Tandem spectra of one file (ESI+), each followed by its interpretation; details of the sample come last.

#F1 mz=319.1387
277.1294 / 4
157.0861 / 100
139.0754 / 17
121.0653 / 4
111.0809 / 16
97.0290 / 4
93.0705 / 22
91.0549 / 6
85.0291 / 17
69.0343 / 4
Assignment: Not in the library, but it fragments like 2-methyl-3-[(2S,3R,4S,5S,6R)-3,4,5-trihydroxy-6-(hydroxymethyl)oxan-2-yl]oxypyran-4-one (Cc1occc(=O)c1OC1OC(CO)C(O)C(O)C1O) offset by +30.0470 = +C2H6. That gives C14H22O8 ([M+H]+). The scaffold is a hypothesis. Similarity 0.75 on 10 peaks. Energy setting: 27.5.

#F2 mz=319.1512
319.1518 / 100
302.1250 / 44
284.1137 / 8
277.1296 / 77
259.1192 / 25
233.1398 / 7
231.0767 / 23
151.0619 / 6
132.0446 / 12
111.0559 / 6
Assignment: Formula only (level 4): C14H18N6O3, [M+H]+. Energy setting: 27.5.

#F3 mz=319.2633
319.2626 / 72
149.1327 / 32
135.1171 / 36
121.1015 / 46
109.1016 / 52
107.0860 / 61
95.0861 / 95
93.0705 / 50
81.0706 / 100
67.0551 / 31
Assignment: Ion formula C21H35O2+; adduct and structure open. (p = 1.00). Energy setting: 27.5.

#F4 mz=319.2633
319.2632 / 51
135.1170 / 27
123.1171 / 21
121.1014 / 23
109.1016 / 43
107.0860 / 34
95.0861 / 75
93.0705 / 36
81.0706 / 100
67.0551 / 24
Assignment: Ion formula C21H35O2+; adduct and structure open. (p = 1.00). Energy setting: 27.5.

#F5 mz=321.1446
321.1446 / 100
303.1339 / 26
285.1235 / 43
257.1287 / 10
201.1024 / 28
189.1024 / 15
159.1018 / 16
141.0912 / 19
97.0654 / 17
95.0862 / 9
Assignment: Ion C16H21N2O5+, likely [M+H]+ of C16H20N2O5; structure open. (p = 0.84). Energy setting: 27.5.
Structure candidates for C16H20N2O5 [M+H]+, most likely first: Cc1ncc(CO)c(Cc2nc(C)c(O)c(CO)c2CO)c1O, p=0.19; CC1=C(O)C(C=O)C(CO)=CN1Cc1cnc(C)c(O)c1CO, p=0.08; Cc1ncc(CO)c(CO)c1Oc1c(C)ncc(CO)c1CO, p=0.04; Cc1ncc(Cc2nc(C)c(O)c(CO)c2CO)c(CO)c1O, p=0.04; something else, p=0.65

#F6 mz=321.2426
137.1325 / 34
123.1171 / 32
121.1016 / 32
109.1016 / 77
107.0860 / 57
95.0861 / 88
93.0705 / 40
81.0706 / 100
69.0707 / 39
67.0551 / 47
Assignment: Ion formula C20H33O3+; adduct and structure open. (p = 1.00). Energy setting: 27.5.

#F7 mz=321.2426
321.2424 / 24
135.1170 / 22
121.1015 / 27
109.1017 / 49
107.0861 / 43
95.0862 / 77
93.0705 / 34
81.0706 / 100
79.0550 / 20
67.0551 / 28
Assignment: Ion formula C20H33O3+; adduct and structure open. (p = 1.00). Energy setting: 27.5.

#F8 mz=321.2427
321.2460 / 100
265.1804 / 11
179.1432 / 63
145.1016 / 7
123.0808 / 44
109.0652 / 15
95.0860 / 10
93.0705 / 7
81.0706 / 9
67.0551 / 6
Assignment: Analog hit: FA 18:3;O | [M+H-H2O]+ | delta +44.0262 | +C2H4O. That gives C20H33O3+. Treat the relationship as a lead only. Energy setting: 27.5.

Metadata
Organism listed for the study: Melia azedarach
MS platform: Q Exactive
Project: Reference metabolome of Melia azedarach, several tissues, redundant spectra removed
